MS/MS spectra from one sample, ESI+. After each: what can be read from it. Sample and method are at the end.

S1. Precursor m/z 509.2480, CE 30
70.065 13 C4H8N+
101.071 5 C4H9N2O+
110.072 73 C5H8N3+
136.076 6 C8H10NO+
147.077 19 C5H11N2O3+
155.093 66 C6H11N4O+
181.098 4 C9H13N2O2+
208.109 5 C10H14N3O2+
221.104 11 C10H13N4O2+
244.130 34 C10H18N3O4+
248.115 10 C11H14N5O2+
249.099 42 C11H13N4O3+
266.126 100 C11H16N5O3+
284.136 6 C11H18N5O4+
354.178 7 C15H24N5O5+
474.211 5 C21H28N7O6+ (loss of H2O + NH3)
509.248 37 precursor
Interpretation: C21H33N8O7+; most likely C21H32N8O7 as [M+H]+. No structure assigned. Confidence 1.00. It comes off at 591 s.
Structure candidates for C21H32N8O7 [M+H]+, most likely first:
- NC(=O)CCC(NC(=O)C1CCCN1C(=O)C(CCC(N)=O)NC(=O)C(N)Cc1cnc[nH]1)C(=O)O (in silico) (20%)
- other (80%)

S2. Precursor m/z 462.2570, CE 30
72.081 8 C4H10N+
84.081 75 C5H10N+
101.108 12 C5H13N2+
106.050 5 C3H8NO3+
129.103 100 C6H13N2O+
183.150 13 C10H19N2O+
201.124 4 C9H17N2O3+
210.160 5 C11H20N3O+
213.124 5 C10H17N2O3+
217.083 17 C8H13N2O5+
228.171 15 C11H22N3O2+
229.119 8 C10H17N2O4+
235.093 4 C8H15N2O6+
339.204 5 C16H27N4O4+
357.214 8 C16H29N4O5+
462.257 100 precursor
Interpretation: C19H36N5O8+; most likely C19H35N5O8 as [M+H]+. No structure assigned. Confidence 1.00. It comes off at 591 s.
Structure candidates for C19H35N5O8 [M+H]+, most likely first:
- CC(C)C(NC(=O)C(N)CCCCN)C(=O)NC(CCC(=O)O)C(=O)NC(CO)C(=O)O (in silico) (18%)
- other (82%)

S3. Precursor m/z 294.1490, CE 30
84.081 100 C5H10N+
101.108 14 C5H13N2+
129.103 38 C6H13N2O+
166.054 15 C5H12NO3S+
213.124 10 C10H17N2O3+ (loss of CH7NOS)
230.151 22 C10H20N3O3+ (loss of CH4OS)
276.170 5
277.123 9 C11H21N2O4S+ (loss of NH3)
294.149 73 precursor
Interpretation: C11H24N3O4S+; most likely C11H23N3O4S as [M+H]+. No structure assigned. Confidence 0.94. It comes off at 591 s.
Structure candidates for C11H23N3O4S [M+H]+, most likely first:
- 2-(2,6-diaminohexanoylamino)-4-methylsulfinylbutanoic acid, CS(=O)CCC(NC(=O)C(N)CCCCN)C(=O)O (25%)
- CS(=O)CCC(N)C(=O)NC(CCCCN)C(=O)O (in silico) (6%)
- other (69%)

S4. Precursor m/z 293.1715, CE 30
81.034 19 C5H5O+
83.049 6 C5H7O+
84.081 56 C5H10N+
95.049 4 C6H7O+
111.044 88 C6H7O2+
128.071 24 C6H10NO2+
130.087 51 C6H12NO2+
147.113 21 C6H15N2O2+
227.140 27 C11H19N2O3+ (loss of CH6O3)
239.140 65 C12H19N2O3+ (loss of 3 H2O)
257.150 18 C12H21N2O4+ (loss of 2 H2O)
275.161 100 C12H23N2O5+ (loss of H2O)
293.172 18 precursor
Interpretation: C12H25N2O6+; most likely C12H24N2O6 as [M+H]+. No structure assigned. Confidence 0.97. It comes off at 592 s.

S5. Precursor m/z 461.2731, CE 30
72.081 4 C4H10N+
84.045 6 C4H6NO+
84.081 74 C5H10N+
101.071 13 C4H9N2O+
101.107 11 C5H13N2+
106.050 16 C3H8NO3+
129.066 5 C5H9N2O2+
129.103 70 C6H13N2O+
182.130 6 C9H16N3O+
183.113 9 C9H15N2O2+
183.150 9 C10H19N2O+
200.140 12 C9H18N3O2+
205.098 9 C11H13N2O2+
210.124 5 C10H16N3O2+
211.109 3 C10H15N2O3+
222.125 11 C11H16N3O2+
228.135 9 C10H18N3O3+
239.151 26 C11H19N4O2+
240.135 27 C11H18N3O3+
257.161 15 C11H21N4O3+
315.167 13 C13H23N4O5+
333.178 8 C13H25N4O6+
338.220 7 C16H28N5O3+
339.203 5 C16H27N4O4+
356.230 17 C16H30N5O4+
443.263 3 C19H35N6O6+ (loss of H2O)
444.248 3
461.273 100 precursor
Interpretation: C19H37N6O7+; most likely C19H36N6O7 as [M+H]+. No structure assigned. Confidence 0.99. It comes off at 594 s.
Structure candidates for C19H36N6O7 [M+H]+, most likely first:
- CC(C)C(NC(=O)C(CCC(N)=O)NC(=O)C(N)CCCCN)C(=O)NC(CO)C(=O)O (in silico) (18%)
- other (82%)

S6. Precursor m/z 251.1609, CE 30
70.065 9 C4H8N+
72.081 100 C4H10N+
89.108 6 C4H13N2+
198.113 34 C10H16NO3+ (loss of 2 H2O + NH3)
215.140 26 C10H19N2O3+ (loss of 2 H2O)
216.124 44 C10H18NO4+ (loss of H2O + NH3)
233.150 23 C10H21N2O4+ (loss of H2O)
234.134 13 C10H20NO5+ (loss of NH3)
251.161 80 precursor
Interpretation: C10H23N2O5+; most likely C10H22N2O5 as [M+H]+. No structure assigned. Confidence 1.00. It comes off at 594 s.
Structure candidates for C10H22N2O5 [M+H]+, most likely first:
- NCCCCNCC(=O)C(O)C(O)C(O)CO (in silico) (5%)
- NCCCCNC1C(O)OC(CO)C(O)C1O (in silico) (4%)
- NCCCCNCC1(O)OC(CO)C(O)C1O (in silico) (4%)
- NCCCCNC(C=O)C(O)C(O)C(O)CO (in silico) (3%)
- other (84%)

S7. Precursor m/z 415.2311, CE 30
70.065 20 C4H8N+
84.081 21 C5H10N+
129.103 100 C6H13N2O+
173.093 54 C7H13N2O3+
184.109 26 C8H14N3O2+
198.124 16 C9H16N3O2+
209.093 69 C10H13N2O3+
225.136 14 C10H17N4O2+
226.119 64 C10H16N3O3+
243.146 46 C10H19N4O3+
272.124 5
398.205 4 C17H28N5O6+ (loss of NH3)
415.232 47 precursor
Interpretation: C17H31N6O6+; most likely C17H30N6O6 as [M+H]+. No structure assigned. Confidence 0.99. It comes off at 595 s.
Structure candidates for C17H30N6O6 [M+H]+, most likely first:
- NCCCCC(NC(=O)C(N)CC(N)=O)C(=O)N1CCCC1C(=O)NCC(=O)O (in silico) (18%)
- other (82%)

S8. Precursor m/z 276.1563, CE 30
70.065 5 C4H8N+
84.045 17 C4H6NO+
84.081 100 C5H10N+
101.108 9 C5H13N2+
102.055 9 C4H8NO2+
129.103 69 C6H13N2O+
130.050 6 C5H8NO3+
130.087 52 C6H12NO2+
147.113 56 C6H15N2O2+
157.097 6
167.118 6 C9H15N2O+
175.119 11
213.123 7 C10H17N2O3+ (loss of CH5NO2)
222.124 5
240.134 12
258.145 67 C11H20N3O4+ (loss of H2O)
259.126 11
276.159 67 precursor
Interpretation: [M+H]+ of C11H21N3O5; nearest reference NC(CCCCNC(=O)CCC(N)C(=O)O)C(=O)O, or a close isomer. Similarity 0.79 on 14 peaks. It comes off at 595 s.

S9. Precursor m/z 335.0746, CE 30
81.034 10 C5H5O+
98.984 100 H4O4P+
109.029 21 C6H5O2+
127.039 6 C6H7O3+
163.061 9 C6H11O5+
173.021 40 C3H10O6P+
261.038 36 C6H14O9P+ (loss of C3H6O2)
335.074 22 precursor
Interpretation: C9H20O11P+; most likely C9H19O11P as [M+H]+. No structure assigned. Confidence 1.00. It comes off at 595 s.
Structure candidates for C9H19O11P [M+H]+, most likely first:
- Glycerylphosphoinositol, O=P(O)(OCC(O)CO)OC1C(O)C(O)C(O)C(O)C1O (39%)
- O=P(O)(OCC(O)CO)OC1OC(CO)C(O)C(O)C1O (4%)
- O=P(O)(OC(CO)CO)OC1C(O)C(O)C(O)C(O)C1O (in silico) (3%)
- other (54%)

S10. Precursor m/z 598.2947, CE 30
70.065 8 C4H8N+
72.081 3 C4H10N+
112.087 3 C5H10N3+
116.071 2 C5H10NO2+
126.055 4 C6H8NO2+
150.092 2 C9H12NO+
158.093 3 C6H12N3O2+
175.119 22 C6H15N4O2+
180.102 3 C10H14NO2+
193.097 2 C10H13N2O2+
201.099 3 C7H13N4O3+
216.123 2 C10H18NO4+
239.151 4 C11H19N4O2+
257.161 3 C11H21N4O3+
274.188 12 C11H24N5O3+
286.188 4 C12H24N5O3+
298.188 2 C13H24N5O3+
316.199 13 C13H26N5O4+
335.172 4 C15H27O8+
340.198 2
352.199 12
365.184 2
382.209 14 C16H32NO9+
400.220 20
436.240 2 C17H34N5O8+
562.274 4 C23H40N5O11+ (loss of 2 H2O)
580.284 12 C23H42N5O12+ (loss of H2O)
598.294 100 precursor
Interpretation: C23H44N5O13+; most likely C23H43N5O13 as [M+H]+. No structure assigned. Confidence 0.89. It comes off at 596 s.

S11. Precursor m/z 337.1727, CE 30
60.056 9
70.065 28 C4H8N+
72.081 2 C4H10N+
84.081 1 C5H10N+
112.087 14 C5H10N3+
114.092 3
114.103 10 C5H12N3+
116.071 4 C5H10NO2+
128.071 3 C6H10NO2+
130.098 5 C5H12N3O+
131.129 2 C5H15N4+
150.092 2 C9H12NO+
158.093 6 C6H12N3O2+
173.140 7 C7H17N4O+
175.119 14 C6H15N4O2+
180.102 1 C10H14NO2+
198.113 5 C10H16NO3+
209.141 2 C10H17N4O+
214.108 1 C10H16NO4+
216.123 2 C10H18NO4+
217.130 3 C8H17N4O3+
232.118 2 C10H18NO5+
242.103 6 C11H16NO5+ (loss of CH9N3O2)
257.162 11 C11H21N4O3+ (loss of CH4O4)
260.114 5 C11H18NO6+ (loss of CH7N3O)
319.162 7 C12H23N4O6+ (loss of H2O)
337.173 100 precursor
Interpretation: Composition C12H25N4O7+; not identified further. Confidence 1.00. It comes off at 597 s.

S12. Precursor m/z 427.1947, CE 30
70.065 24 C4H8N+
110.072 9 C5H8N3+
152.082 7 C7H10N3O+
166.062 8 C7H8N3O2+
167.093 10 C7H11N4O+
179.093 7 C8H11N4O+
195.088 10 C8H11N4O2+
197.104 17 C8H13N4O2+
203.103 50 C8H15N2O4+
207.088 6 C9H11N4O2+
208.072 20 C9H10N3O3+
225.099 100 C9H13N4O3+
427.195 29 precursor
Interpretation: C17H27N6O7+; most likely C17H26N6O7 as [M+H]+. No structure assigned. Confidence 1.00. It comes off at 598 s.
Structure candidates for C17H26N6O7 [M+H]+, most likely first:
- NC(CO)C(=O)NC(Cc1cnc[nH]1)C(=O)N1CCCC1C(=O)NC(CO)C(=O)O (in silico) (21%)
- other (79%)

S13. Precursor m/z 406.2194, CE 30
70.065 8 C4H8N+
81.034 3 C5H5O+
82.065 10 C5H8N+
84.081 62 C5H10N+
110.060 4 C6H8NO+
116.071 12 C5H10NO2+
128.071 5 C6H10NO2+
162.092 3 C10H12NO+
179.118 13 C10H15N2O+
207.113 5 C11H15N2O2+
209.129 7 C11H17N2O2+
210.113 7 C11H16NO3+
225.124 66 C11H17N2O3+
227.140 15 C11H19N2O3+
228.124 6 C11H18NO4+
244.166 15 C11H22N3O3+
246.135 8 C11H20NO5+
255.135 6 C12H19N2O4+
273.146 5 C12H21N2O5+
304.167 6 C16H22N3O3+
305.150 6 C16H21N2O4+
322.177 59 C16H24N3O4+ (loss of CH8O4)
334.177 4 C17H24N3O4+ (loss of H8O4)
352.187 19 C17H26N3O5+ (loss of 3 H2O)
353.171 5 C17H25N2O6+ (loss of 2 H2O + NH3)
370.198 31 C17H28N3O6+ (loss of 2 H2O)
388.209 26 C17H30N3O7+ (loss of H2O)
406.219 100 precursor
Interpretation: C17H32N3O8+; most likely C17H31N3O8 as [M+H]+. No structure assigned. Class: Carboxylic acids and derivatives. Confidence 0.98. It comes off at 598 s.
Structure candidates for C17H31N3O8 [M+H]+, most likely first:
- NC(CCCCNCC(=O)C(O)C(O)C(O)CO)C(=O)N1CCCC1C(=O)O (in silico) (8%)
- NCCCCC(NCC(=O)C(O)C(O)C(O)CO)C(=O)N1CCCC1C(=O)O (in silico) (4%)
- NC(CCCCNCC1(O)OC(CO)C(O)C1O)C(=O)N1CCCC1C(=O)O (in silico) (3%)
- other (85%)

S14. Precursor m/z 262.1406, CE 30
60.056 19
70.065 44
84.081 100 C5H10N+
85.084 27
88.040 11 C3H6NO2+
101.108 12 C5H13N2+
112.087 11
115.087 8
116.071 7
129.103 57 C6H13N2O+
130.062 8
130.087 33 C6H12NO2+
130.106 18
147.113 43 C6H15N2O2+
157.098 6 C7H13N2O2+
158.092 9
175.119 26
184.109 5 C8H14N3O2+ (loss of C2H6O3)
203.103 9
209.091 7
210.097 4
226.119 5 C10H16N3O3+ (loss of 2 H2O)
227.124 5
244.134 6
245.129 19
Interpretation: Tentative: Alpha-Aspartyl-lysine (C10H19N3O5, [M+H]+), NCCCCC(NC(=O)C(N)CC(=O)O)C(=O)O, or a close isomer. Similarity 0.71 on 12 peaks. It comes off at 600 s.

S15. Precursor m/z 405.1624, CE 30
70.065 13 C4H8N+
81.034 4 C5H5O+
95.061 21 C5H7N2+
110.072 67 C5H8N3+
129.103 12 C6H13N2O+
156.077 71 C6H10N3O2+
165.066 11 C8H9N2O2+
184.061 6 C8H10NO4+
196.932 13
208.071 4
225.099 11 C9H13N4O3+
243.110 13 C9H15N4O4+
257.104 11 C13H13N4O2+
259.120 11 C13H15N4O2+
271.120 10 C14H15N4O2+
291.108 25 C12H19O8+
303.109 33 C14H15N4O4+
315.110 11 C15H15N4O4+ (loss of H10O5)
321.121 100 C14H17N4O5+ (loss of CH8O4)
333.120 19 C15H17N4O5+ (loss of H8O4)
351.131 61 C15H19N4O6+ (loss of 3 H2O)
369.142 41 C15H21N4O7+ (loss of 2 H2O)
387.151 24 C15H23N4O8+ (loss of H2O)
405.165 10 precursor
Interpretation: C15H25N4O9+; most likely C15H24N4O9 as [M+H]+. No structure assigned. Class: Carboxylic acids and derivatives. Confidence 0.99. It comes off at 600 s.
Structure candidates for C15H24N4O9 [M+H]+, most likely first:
- O=C(O)C(Cc1cnc[nH]1)NC(=O)C(CO)NCC(=O)C(O)C(O)C(O)CO (in silico) (20%)
- other (80%)

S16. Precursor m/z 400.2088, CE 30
70.065 6 C4H8N+
84.081 43 C5H10N+
109.076 21 C6H9N2+
110.071 7 C5H8N3+
130.087 21 C6H12NO2+
151.087 85 C8H11N2O+
156.077 6 C6H10N3O2+
187.087 6 C11H11N2O+
235.109 17 C12H15N2O3+
254.160 4 C10H24NO6+
271.130 7 C12H19N2O5+
355.184 5
400.208 100 precursor
Interpretation: C18H30N3O7+ fits the precursor and fragments; [M+H]+ of C18H29N3O7. Structure not assigned. It comes off at 601 s.

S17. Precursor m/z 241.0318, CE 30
74.006 5 C2H4NS+
74.024 27 C2H4NO2+
120.012 64 C3H6NO2S+
122.027 37 C3H8NO2S+
151.984 100 C3H6NO2S2+ (loss of C3H7NO2)
154.000 8 C3H8NO2S2+ (loss of C3H5NO2)
178.000 4 C5H8NO2S2+ (loss of CH5NO2)
195.026 12 C5H11N2O2S2+ (loss of CH2O2)
241.032 46 precursor
Interpretation: [M+H]+, C6H12N2O4S2, NC(CSSCC(N)C(=O)O)C(=O)O, Cystine [level 2]. It comes off at 601 s.

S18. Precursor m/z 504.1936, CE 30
70.065 5 C4H8N+
85.029 10 C4H5O2+
91.039 7 C3H7O3+
97.028 7 C5H5O2+
127.039 8 C6H7O3+
144.066 15 C6H10NO3+
145.050 10 C6H9O4+
162.076 27 C6H12NO4+
174.077 10 C7H12NO4+
240.087 25 C11H14NO5+
258.098 4 C11H16NO6+
270.099 8 C12H16NO6+
288.108 22
306.119 100 C12H20NO8+
324.130 11 C12H22NO9+
402.139 6
450.164 10
468.172 73 C18H30NO13+ (loss of 2 H2O)
486.183 34 C18H32NO14+ (loss of H2O)
504.193 43 precursor
Interpretation: C18H34NO15+; most likely C18H33NO15 as [M+H]+. No structure assigned. Confidence 0.95. It comes off at 601 s.

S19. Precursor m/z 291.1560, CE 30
81.034 10 C5H5O+
82.065 5 C5H8N+
84.081 54 C5H10N+
96.045 8 C5H6NO+
110.060 7 C6H8NO+
111.044 5 C6H7O2+
128.071 51 C6H10NO2+
130.087 33 C6H12NO2+
147.113 6 C6H15N2O2+
180.102 4 C10H14NO2+
225.124 100 C11H17N2O3+ (loss of CH6O3)
255.135 7 C12H19N2O4+ (loss of 2 H2O)
273.145 36 C12H21N2O5+ (loss of H2O)
291.156 33 precursor
Interpretation: Composition C12H23N2O6+; not identified further. Confidence 1.00. It comes off at 603 s.

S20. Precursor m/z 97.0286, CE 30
53.003 1 C3HO+ (loss of C2H4O)
69.034 6 C4H5O+ (loss of CO)
97.029 100 precursor
Interpretation: Composition C5H5O2+; not identified further. Confidence 0.99. It comes off at 605 s.

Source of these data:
Species: Homo sapiens
MS platform: Thermo Q Exactive Plus Orbitrap
Run details: material: jejunum lumen supernatant; method: HILIC, positive mode; time: time point 11; factor: Time point 11
Dataset: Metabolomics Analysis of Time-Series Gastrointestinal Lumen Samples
